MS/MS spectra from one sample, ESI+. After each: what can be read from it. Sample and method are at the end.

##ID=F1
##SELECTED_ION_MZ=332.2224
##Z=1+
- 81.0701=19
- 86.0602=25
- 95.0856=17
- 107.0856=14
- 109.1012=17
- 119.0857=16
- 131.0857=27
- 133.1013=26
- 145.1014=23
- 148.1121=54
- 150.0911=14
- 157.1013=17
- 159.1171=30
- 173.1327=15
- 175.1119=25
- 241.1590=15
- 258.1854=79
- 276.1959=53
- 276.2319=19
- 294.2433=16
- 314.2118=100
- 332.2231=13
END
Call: The ion is C20H30NO3+. Elutes at 446 s.
Peak assignments: 332.2231 = C20H30NO3+ precursor; 314.2118 = C20H28NO2+ (loss of H2O); 276.2319 = C18H30NO+ (loss of C2O2); 276.1959 = C17H26NO2+ (loss of C3H4O); 258.1854 = C17H24NO+ (loss of C3H6O2); 241.1590 = C17H21O+ (loss of C3H9NO2); 175.1119 = C12H15O+; 173.1327 = C13H17+; 159.1171 = C12H15+; 157.1013 = C12H13+; 150.0911 = C9H12NO+; 148.1121 = C10H14N+; 145.1014 = C11H13+; 133.1013 = C10H13+; 131.0857 = C10H11+; 119.0857 = C9H11+; 109.1012 = C8H13+; 107.0856 = C8H11+; 95.0856 = C7H11+; 86.0602 = C4H8NO+; 81.0701 = C6H9+

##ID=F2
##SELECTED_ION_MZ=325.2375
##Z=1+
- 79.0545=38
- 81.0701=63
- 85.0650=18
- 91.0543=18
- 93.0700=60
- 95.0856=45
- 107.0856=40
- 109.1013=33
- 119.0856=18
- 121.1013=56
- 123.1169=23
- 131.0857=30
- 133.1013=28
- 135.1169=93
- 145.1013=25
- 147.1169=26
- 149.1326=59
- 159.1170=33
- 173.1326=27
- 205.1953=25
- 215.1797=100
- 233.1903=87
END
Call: The ion is C19H33O4+. Elutes at 561 s.
Peak assignments: 233.1903 = C16H25O+ (loss of C3H8O3); 215.1797 = C16H23+; 205.1953 = C15H25+; 173.1326 = C13H17+; 159.1170 = C12H15+; 149.1326 = C11H17+; 147.1169 = C11H15+; 145.1013 = C11H13+; 135.1169 = C10H15+; 133.1013 = C10H13+; 131.0857 = C10H11+; 123.1169 = C9H15+; 121.1013 = C9H13+; 119.0856 = C9H11+; 109.1013 = C8H13+; 107.0856 = C8H11+; 95.0856 = C7H11+; 93.0700 = C7H9+; 91.0543 = C7H7+; 85.0650 = C5H9O+; 81.0701 = C6H9+; 79.0545 = C6H7+

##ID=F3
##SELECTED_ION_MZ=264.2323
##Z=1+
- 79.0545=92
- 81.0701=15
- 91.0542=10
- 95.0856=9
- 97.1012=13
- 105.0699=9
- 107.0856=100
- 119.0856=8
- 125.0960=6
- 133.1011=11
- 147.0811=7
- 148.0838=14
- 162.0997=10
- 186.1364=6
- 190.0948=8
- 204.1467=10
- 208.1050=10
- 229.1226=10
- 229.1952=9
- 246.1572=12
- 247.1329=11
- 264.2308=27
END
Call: The ion is C17H30NO+. Elutes at 453 s.
Peak assignments: 264.2308 = C17H30NO+ precursor; 229.1952 = C17H25+ (loss of H2O + NH3); 133.1011 = C10H13+; 125.0960 = C8H13O+; 119.0856 = C9H11+; 107.0856 = C8H11+; 105.0699 = C8H9+; 97.1012 = C7H13+; 95.0856 = C7H11+; 91.0542 = C7H7+; 81.0701 = C6H9+; 79.0545 = C6H7+

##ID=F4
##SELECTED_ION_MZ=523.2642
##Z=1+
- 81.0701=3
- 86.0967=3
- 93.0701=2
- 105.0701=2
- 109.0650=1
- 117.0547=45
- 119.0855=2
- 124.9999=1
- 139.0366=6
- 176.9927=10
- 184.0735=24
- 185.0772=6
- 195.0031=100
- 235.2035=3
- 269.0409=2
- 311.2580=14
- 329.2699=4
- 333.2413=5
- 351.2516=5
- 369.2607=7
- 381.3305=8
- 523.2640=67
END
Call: Likely formula C22H45O10P ([M+Na]+, ion C22H45NaO10P+). Likely class: Glycerophospholipids. Elutes at 607 s.
Peak assignments: 523.2640 = C22H45NaO10P+ precursor; 369.2607 = C19H38NaO5+; 351.2516 = C19H36NaO4+; 329.2699 = C19H37O4+; 311.2580 = C19H35O3+; 195.0031 = C3H9NaO6P+; 184.0735 = C9H12O4+•; 176.9927 = C3H7NaO5P+; 139.0366 = C5H8NaO3+; 117.0547 = C5H9O3+

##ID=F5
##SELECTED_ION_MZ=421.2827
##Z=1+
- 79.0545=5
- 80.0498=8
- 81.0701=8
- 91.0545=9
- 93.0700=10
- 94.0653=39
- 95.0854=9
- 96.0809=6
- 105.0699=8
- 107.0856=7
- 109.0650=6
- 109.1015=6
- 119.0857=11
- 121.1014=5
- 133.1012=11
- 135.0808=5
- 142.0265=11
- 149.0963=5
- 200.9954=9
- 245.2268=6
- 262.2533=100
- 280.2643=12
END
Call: Likely formula C20H41N2O5P ([M+H]+, ion C20H42N2O5P+). Likely class: Organic phosphoric acids and derivatives. Elutes at 489 s.
Peak assignments: 280.2643 = C18H34NO+; 262.2533 = C18H32N+; 245.2268 = C18H29+; 149.0963 = C10H13O+; 142.0265 = C2H9NO4P+; 135.0808 = C9H11O+; 133.1012 = C10H13+; 121.1014 = C9H13+; 119.0857 = C9H11+; 109.1015 = C8H13+; 109.0650 = C7H9O+; 107.0856 = C8H11+; 105.0699 = C8H9+; 96.0809 = C6H10N+; 95.0854 = C7H11+; 94.0653 = C6H8N+; 93.0700 = C7H9+; 91.0545 = C7H7+; 81.0701 = C6H9+; 80.0498 = C5H6N+; 79.0545 = C6H7+
Ranked candidates for C20H41N2O5P [M+H]+: 0.16 CCCCCCCCCC=CCCC=CC(O)C(N)COP(=O)(O)OCCN (in silico); 0.84 other

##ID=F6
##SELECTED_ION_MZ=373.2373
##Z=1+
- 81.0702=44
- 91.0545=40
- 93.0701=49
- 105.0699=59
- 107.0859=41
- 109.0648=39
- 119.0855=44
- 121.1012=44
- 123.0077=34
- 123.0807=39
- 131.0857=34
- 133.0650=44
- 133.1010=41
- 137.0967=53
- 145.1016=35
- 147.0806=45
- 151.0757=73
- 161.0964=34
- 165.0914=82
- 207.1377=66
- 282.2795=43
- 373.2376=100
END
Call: The ion is C23H33O4+. Elutes at 584 s.
Peak assignments: 373.2376 = C23H33O4+ precursor; 207.1377 = C13H19O2+; 165.0914 = C10H13O2+; 161.0964 = C11H13O+; 151.0757 = C9H11O2+; 147.0806 = C10H11O+; 145.1016 = C11H13+; 137.0967 = C9H13O+; 133.1010 = C10H13+; 133.0650 = C9H9O+; 131.0857 = C10H11+; 123.0807 = C8H11O+; 121.1012 = C9H13+; 119.0855 = C9H11+; 109.0648 = C7H9O+; 107.0859 = C8H11+; 105.0699 = C8H9+; 93.0701 = C7H9+; 91.0545 = C7H7+; 81.0702 = C6H9+

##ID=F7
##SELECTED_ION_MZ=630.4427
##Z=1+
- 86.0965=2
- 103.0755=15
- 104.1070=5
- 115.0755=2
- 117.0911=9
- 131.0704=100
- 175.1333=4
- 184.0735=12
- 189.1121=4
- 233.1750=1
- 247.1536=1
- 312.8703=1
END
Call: Likely formula C30H60O12 ([M+NH4]+, ion C30H64NO12+). Elutes at 541 s.
Peak assignments: 189.1121 = C9H17O4+; 184.0735 = C9H12O4+•; 131.0704 = C6H11O3+; 117.0911 = C6H13O2+; 103.0755 = C5H11O2+
Ranked candidates for C30H60O12 [M+NH4]+: 0.09 CC(O)COC(C)COC(C)COC(C)COC(C)COC(C)COC(C)COC(C)COC(C)COC(C)C(=O)O (in silico); 0.06 CC(O)COC(C)COC(C)COC(C)COC(C)COC(C)COC(C)COC(C)COC(C)COCCC(=O)O; 0.85 other

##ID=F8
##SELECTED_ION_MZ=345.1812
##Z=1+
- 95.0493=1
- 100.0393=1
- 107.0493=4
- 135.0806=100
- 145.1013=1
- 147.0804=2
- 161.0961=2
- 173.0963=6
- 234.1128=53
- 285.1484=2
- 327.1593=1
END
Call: The ion is C19H25N2O4+. Elutes at 480 s.
Peak assignments: 234.1128 = C13H16NO3+; 173.0963 = C12H13O+; 135.0806 = C9H11O+; 107.0493 = C7H7O+

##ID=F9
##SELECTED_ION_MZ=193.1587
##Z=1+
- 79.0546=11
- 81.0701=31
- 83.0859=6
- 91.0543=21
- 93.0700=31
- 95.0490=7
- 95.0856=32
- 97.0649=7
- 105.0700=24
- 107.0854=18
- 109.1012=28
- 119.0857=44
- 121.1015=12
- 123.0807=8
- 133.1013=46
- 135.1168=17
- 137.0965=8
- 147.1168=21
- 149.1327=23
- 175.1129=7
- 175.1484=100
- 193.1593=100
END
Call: Level 3: related to the [M+H-2H2O]+ ion of 12-Hydroxy lauric acid, O=C(O)CCCCCCCCCCCO, with +C (+12.0000 Da). That gives C13H21O+. The link is tentative. Elutes at 553 s.
Peak assignments: 193.1593 = C13H21O+ precursor; 175.1484 = C13H19+ (loss of H2O); 149.1327 = C11H17+ (loss of C2H4O); 147.1168 = C11H15+ (loss of C2H6O); 137.0965 = C9H13O+ (loss of C4H8); 135.1168 = C10H15+ (loss of C3H6O); 133.1013 = C10H13+ (loss of C3H8O); 123.0807 = C8H11O+ (loss of C5H10); 121.1015 = C9H13+ (loss of C4H8O); 119.0857 = C9H11+ (loss of C4H10O); 109.1012 = C8H13+ (loss of C5H8O); 107.0854 = C8H11+ (loss of C5H10O); 105.0700 = C8H9+ (loss of C5H12O); 97.0649 = C6H9O+ (loss of C7H12); 95.0856 = C7H11+ (loss of C6H10O); 95.0490 = C6H7O+ (loss of C7H14); 93.0700 = C7H9+; 91.0543 = C7H7+; 83.0859 = C6H11+; 81.0701 = C6H9+; 79.0546 = C6H7+

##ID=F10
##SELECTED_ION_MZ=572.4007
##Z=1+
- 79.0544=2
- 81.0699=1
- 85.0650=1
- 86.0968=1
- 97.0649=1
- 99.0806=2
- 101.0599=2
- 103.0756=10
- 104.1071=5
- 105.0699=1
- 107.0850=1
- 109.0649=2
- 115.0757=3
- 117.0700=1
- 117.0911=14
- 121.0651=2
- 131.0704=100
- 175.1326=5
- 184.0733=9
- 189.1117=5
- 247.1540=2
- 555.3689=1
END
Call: Likely formula C27H54O11 ([M+NH4]+, ion C27H58NO11+). Likely class: Organooxygen compounds. Elutes at 499 s.
Peak assignments: 189.1117 = C9H17O4+; 175.1326 = C9H19O3+; 131.0704 = C6H11O3+; 117.0911 = C6H13O2+; 103.0756 = C5H11O2+
Ranked candidates for C27H54O11 [M+NH4]+: 0.21 CC(O)COC(C)COC(C)COC(C)COC(C)COC(C)COC(C)COC(C)COC(C)C(=O)O (in silico); 0.06 CC(O)COC(C)COC(C)COC(C)C(=O)OC(C)COC(C)COC(C)COC(C)COC(C)CO; 0.04 CC(O)COC(C)COC(C)COC(C)COC(C)COC(C)COC(C)COC(C)COCCC(=O)O; 0.69 other

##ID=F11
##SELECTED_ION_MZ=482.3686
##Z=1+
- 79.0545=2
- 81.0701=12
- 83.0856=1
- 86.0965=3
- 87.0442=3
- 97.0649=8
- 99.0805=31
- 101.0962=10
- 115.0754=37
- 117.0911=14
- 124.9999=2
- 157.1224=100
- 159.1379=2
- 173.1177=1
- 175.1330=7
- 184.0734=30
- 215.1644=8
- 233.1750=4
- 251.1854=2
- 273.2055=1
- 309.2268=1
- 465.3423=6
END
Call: Formula only (level 4): C24H48O8, [M+NH4]+. Elutes at 576 s.
Peak assignments: 465.3423 = C24H49O8+ (loss of NH3); 233.1750 = C12H25O4+; 215.1644 = C12H23O3+; 184.0734 = C9H12O4+•; 175.1330 = C9H19O3+; 157.1224 = C9H17O2+; 117.0911 = C6H13O2+; 115.0754 = C6H11O2+; 101.0962 = C6H13O+; 99.0805 = C6H11O+; 97.0649 = C6H9O+; 81.0701 = C6H9+

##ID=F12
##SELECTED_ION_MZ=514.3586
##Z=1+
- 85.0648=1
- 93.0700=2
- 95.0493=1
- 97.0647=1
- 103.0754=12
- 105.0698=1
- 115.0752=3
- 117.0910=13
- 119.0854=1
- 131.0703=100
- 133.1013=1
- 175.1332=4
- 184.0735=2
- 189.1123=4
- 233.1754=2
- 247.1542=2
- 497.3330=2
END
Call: Likely formula C24H48O10 ([M+NH4]+, ion C24H52NO10+). Likely class: Organooxygen compounds. Elutes at 460 s.
Peak assignments: 175.1332 = C9H19O3+; 131.0703 = C6H11O3+; 117.0910 = C6H13O2+; 103.0754 = C5H11O2+
Ranked candidates for C24H48O10 [M+NH4]+: 0.13 CC(O)COC(C)COC(C)COC(C)COC(C)COC(C)COC(C)COC(C)C(=O)O (in silico); 0.10 CC(O)COC(C)COC(C)COC(C)COC(C)COC(C)COC(C)COCCC(=O)O; 0.04 CC(O)COC(C)COC(C)COC(C)C(=O)OC(C)COC(C)COC(C)COC(C)CO; 0.73 other

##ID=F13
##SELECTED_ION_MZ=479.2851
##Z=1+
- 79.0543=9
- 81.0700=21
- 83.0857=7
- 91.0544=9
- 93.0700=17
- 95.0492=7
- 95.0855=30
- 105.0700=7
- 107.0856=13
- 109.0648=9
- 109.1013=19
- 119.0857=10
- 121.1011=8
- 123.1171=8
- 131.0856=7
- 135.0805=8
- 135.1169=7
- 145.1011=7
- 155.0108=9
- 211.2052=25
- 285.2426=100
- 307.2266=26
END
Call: Likely formula C23H42O10 ([M+H]+, ion C23H43O10+). Elutes at 593 s.
Peak assignments: 285.2426 = C17H33O3+; 211.2052 = C14H27O+; 145.1011 = C11H13+; 135.1169 = C10H15+; 135.0805 = C9H11O+; 131.0856 = C10H11+; 123.1171 = C9H15+; 121.1011 = C9H13+; 119.0857 = C9H11+; 109.1013 = C8H13+; 109.0648 = C7H9O+; 107.0856 = C8H11+; 105.0700 = C8H9+; 95.0855 = C7H11+; 95.0492 = C6H7O+; 93.0700 = C7H9+; 91.0544 = C7H7+; 83.0857 = C6H11+; 81.0700 = C6H9+; 79.0543 = C6H7+

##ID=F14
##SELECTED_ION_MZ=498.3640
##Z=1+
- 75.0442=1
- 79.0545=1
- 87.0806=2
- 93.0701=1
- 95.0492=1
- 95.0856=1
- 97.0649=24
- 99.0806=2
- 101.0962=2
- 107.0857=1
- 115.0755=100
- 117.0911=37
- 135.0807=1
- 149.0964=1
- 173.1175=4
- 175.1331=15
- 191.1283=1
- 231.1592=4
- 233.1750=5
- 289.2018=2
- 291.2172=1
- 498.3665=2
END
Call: Likely formula C24H48O9 ([M+NH4]+, ion C24H52NO9+). Elutes at 475 s.
Peak assignments: 498.3665 = C24H52NO9+ precursor; 233.1750 = C12H25O4+; 175.1331 = C9H19O3+; 117.0911 = C6H13O2+; 115.0755 = C6H11O2+; 97.0649 = C6H9O+

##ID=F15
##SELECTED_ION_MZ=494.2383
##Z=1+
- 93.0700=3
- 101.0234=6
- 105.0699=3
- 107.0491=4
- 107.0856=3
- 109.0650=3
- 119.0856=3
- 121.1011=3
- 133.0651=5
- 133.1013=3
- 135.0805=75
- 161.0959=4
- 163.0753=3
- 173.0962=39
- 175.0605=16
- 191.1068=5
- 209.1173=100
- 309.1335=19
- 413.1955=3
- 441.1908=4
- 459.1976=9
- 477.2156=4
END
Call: Likely formula C25H32O9 ([M+NH4]+, ion C25H36NO9+). Elutes at 433 s.
Peak assignments: 441.1908 = C25H29O7+ (loss of 2 H2O + NH3); 309.1335 = C16H21O6+; 209.1173 = C12H17O3+; 191.1068 = C12H15O2+; 175.0605 = C7H11O5+; 173.0962 = C12H13O+; 161.0959 = C11H13O+; 135.0805 = C9H11O+; 133.0651 = C9H9O+; 101.0234 = C4H5O3+

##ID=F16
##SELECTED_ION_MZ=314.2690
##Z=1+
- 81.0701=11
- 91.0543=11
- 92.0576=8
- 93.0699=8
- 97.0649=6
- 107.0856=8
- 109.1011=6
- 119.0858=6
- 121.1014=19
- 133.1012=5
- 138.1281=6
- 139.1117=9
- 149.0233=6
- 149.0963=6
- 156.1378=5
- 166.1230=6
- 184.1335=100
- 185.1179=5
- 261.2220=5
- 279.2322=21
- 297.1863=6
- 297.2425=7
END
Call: The ion is C18H36NO3+. Elutes at 625 s.
Peak assignments: 297.2425 = C18H33O3+ (loss of NH3); 279.2322 = C18H31O2+ (loss of H2O + NH3); 261.2220 = C18H29O+ (loss of 2 H2O + NH3); 185.1179 = C10H17O3+; 184.1335 = C10H18NO2+; 166.1230 = C10H16NO+; 156.1378 = C9H18NO+; 149.0963 = C10H13O+; 139.1117 = C9H15O+; 138.1281 = C9H16N+; 133.1012 = C10H13+; 121.1014 = C9H13+; 119.0858 = C9H11+; 109.1011 = C8H13+; 107.0856 = C8H11+; 97.0649 = C6H9O+; 93.0699 = C7H9+; 91.0543 = C7H7+; 81.0701 = C6H9+

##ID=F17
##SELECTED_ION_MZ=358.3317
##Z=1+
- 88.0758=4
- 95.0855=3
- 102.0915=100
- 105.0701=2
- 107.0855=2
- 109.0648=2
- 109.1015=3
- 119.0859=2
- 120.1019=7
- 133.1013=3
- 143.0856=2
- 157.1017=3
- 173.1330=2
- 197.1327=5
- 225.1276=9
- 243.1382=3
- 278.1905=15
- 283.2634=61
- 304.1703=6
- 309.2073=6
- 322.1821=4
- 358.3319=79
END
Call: The ion is C21H44NO3+. Elutes at 603 s.
Peak assignments: 358.3319 = C21H44NO3+ precursor; 283.2634 = C18H35O2+ (loss of C3H9NO)

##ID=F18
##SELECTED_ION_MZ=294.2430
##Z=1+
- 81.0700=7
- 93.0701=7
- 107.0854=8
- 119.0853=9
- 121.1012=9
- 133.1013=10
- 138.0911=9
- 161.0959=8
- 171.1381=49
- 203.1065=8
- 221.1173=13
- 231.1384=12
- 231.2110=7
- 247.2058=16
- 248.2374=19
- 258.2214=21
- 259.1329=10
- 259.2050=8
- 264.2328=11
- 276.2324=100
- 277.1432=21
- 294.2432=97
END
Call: The ion is C18H32NO2+. Elutes at 462 s.
Peak assignments: 294.2432 = C18H32NO2+ precursor; 276.2324 = C18H30NO+ (loss of H2O); 264.2328 = C17H30NO+ (loss of CH2O); 259.2050 = C18H27O+ (loss of H2O + NH3); 258.2214 = C18H28N+ (loss of 2 H2O); 248.2374 = C17H30N+ (loss of CH2O2); 247.2058 = C17H27O+ (loss of CH5NO); 231.2110 = C17H27+ (loss of CH5NO2); 171.1381 = C10H19O2+; 161.0959 = C11H13O+; 138.0911 = C8H12NO+; 133.1013 = C10H13+; 121.1012 = C9H13+; 119.0853 = C9H11+; 107.0854 = C8H11+; 93.0701 = C7H9+; 81.0700 = C6H9+

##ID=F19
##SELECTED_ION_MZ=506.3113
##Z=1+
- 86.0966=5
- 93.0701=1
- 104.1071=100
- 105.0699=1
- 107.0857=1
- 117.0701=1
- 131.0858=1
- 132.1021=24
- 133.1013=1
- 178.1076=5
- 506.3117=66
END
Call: Ion formula probably C28H44NO7+. Elutes at 547 s.
Peak assignments: 506.3117 = C28H44NO7+ precursor; 178.1076 = C7H16NO4+; 132.1021 = C6H14NO2+; 104.1071 = C5H14NO+; 86.0966 = C5H12N+

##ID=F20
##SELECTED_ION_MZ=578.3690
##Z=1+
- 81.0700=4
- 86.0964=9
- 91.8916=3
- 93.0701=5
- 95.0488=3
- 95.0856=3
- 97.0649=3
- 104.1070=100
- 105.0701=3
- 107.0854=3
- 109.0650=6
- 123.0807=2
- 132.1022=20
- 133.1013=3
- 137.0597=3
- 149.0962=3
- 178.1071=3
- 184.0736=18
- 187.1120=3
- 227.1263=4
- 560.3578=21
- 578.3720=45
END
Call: Ion formula probably C32H52NO8+. Elutes at 525 s.
Peak assignments: 578.3720 = C32H52NO8+ precursor; 560.3578 = C32H50NO7+ (loss of H2O); 184.0736 = C9H12O4+•; 132.1022 = C6H14NO2+; 109.0650 = C7H9O+; 104.1070 = C5H14NO+; 93.0701 = C7H9+; 86.0964 = C5H12N+

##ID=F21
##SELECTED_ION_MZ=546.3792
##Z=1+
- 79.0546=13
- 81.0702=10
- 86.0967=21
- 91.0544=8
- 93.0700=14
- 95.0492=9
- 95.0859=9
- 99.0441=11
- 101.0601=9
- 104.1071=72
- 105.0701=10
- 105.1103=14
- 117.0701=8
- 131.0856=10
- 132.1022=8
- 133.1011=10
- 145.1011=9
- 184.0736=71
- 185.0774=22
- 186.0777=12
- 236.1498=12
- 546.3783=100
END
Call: Lipid: LDGTS 22:6 (C32H51NO6, [M+H]+). Elutes at 585 s.
Peak assignments: 546.3783 = C32H52NO6+ precursor; 236.1498 = C10H22NO5+; 145.1011 = C11H13+; 133.1011 = C10H13+; 132.1022 = C6H14NO2+; 131.0856 = C10H11+; 117.0701 = C9H9+; 105.0701 = C8H9+; 101.0601 = C5H9O2+; 99.0441 = C5H7O2+; 95.0859 = C7H11+; 95.0492 = C6H7O+; 93.0700 = C7H9+; 91.0544 = C7H7+; 81.0702 = C6H9+; 79.0546 = C6H7+

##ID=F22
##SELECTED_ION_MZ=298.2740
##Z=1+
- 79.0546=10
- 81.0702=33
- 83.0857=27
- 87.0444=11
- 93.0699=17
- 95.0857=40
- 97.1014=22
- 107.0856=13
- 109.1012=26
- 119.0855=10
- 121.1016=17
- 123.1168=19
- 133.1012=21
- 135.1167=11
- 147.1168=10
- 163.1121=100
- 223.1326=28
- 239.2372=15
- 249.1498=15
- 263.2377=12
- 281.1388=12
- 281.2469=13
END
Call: The ion is C18H36NO2+. Elutes at 562 s.
Peak assignments: 281.2469 = C18H33O2+ (loss of NH3); 263.2377 = C18H31O+ (loss of H2O + NH3); 239.2372 = C16H31O+ (loss of C2H5NO); 163.1121 = C11H15O+; 147.1168 = C11H15+; 135.1167 = C10H15+; 133.1012 = C10H13+; 123.1168 = C9H15+; 121.1016 = C9H13+; 119.0855 = C9H11+; 109.1012 = C8H13+; 107.0856 = C8H11+; 97.1014 = C7H13+; 95.0857 = C7H11+; 93.0699 = C7H9+; 87.0444 = C4H7O2+; 83.0857 = C6H11+; 81.0702 = C6H9+; 79.0546 = C6H7+

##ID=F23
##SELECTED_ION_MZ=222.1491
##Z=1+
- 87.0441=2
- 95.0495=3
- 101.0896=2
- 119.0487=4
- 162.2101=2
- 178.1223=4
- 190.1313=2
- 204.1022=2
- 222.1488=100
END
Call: The ion is C13H20NO2+. Elutes at 520 s.
Peak assignments: 222.1488 = C13H20NO2+ precursor; 178.1223 = C11H16NO+ (loss of C2H4O); 119.0487 = C8H7O+; 95.0495 = C6H7O+; 87.0441 = C4H7O2+

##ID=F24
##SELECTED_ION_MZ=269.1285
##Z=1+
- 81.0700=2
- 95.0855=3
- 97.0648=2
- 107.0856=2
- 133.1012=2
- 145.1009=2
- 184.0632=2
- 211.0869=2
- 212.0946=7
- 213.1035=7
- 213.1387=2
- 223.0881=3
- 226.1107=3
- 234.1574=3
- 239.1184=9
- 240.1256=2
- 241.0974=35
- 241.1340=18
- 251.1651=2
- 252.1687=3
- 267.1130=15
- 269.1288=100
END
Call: Likely formula C16H16N2O2 ([M+H]+, ion C16H17N2O2+). Elutes at 500 s.
Peak assignments: 269.1288 = C16H17N2O2+ precursor; 241.1340 = C15H17N2O+ (loss of CO); 241.0974 = C14H13N2O2+ (loss of C2H4); 239.1184 = C15H15N2O+ (loss of CH2O); 213.1387 = C14H17N2+ (loss of C2O2); 212.0946 = C13H12N2O+•; 211.0869 = C13H11N2O+ (loss of C3H6O); 145.1009 = C11H13+; 133.1012 = C10H13+; 107.0856 = C8H11+; 97.0648 = C6H9O+; 95.0855 = C7H11+; 81.0700 = C6H9+

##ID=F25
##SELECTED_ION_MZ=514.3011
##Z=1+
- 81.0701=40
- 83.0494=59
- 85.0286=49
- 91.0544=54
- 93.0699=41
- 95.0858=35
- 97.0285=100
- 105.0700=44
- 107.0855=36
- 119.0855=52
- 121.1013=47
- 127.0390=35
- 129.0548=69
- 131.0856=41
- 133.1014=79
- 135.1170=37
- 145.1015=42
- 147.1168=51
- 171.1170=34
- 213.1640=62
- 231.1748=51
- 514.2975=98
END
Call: No confident match or formula. Elutes at 577 s.

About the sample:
Source given for the study: Ocean Environmental Samples
Acquired on: Q Exactive
Run details: method: Q Exactive
Title: 220420 EcoHABMBARI0421 EnvMetabOrbi
Tags: Ocean
MassIVE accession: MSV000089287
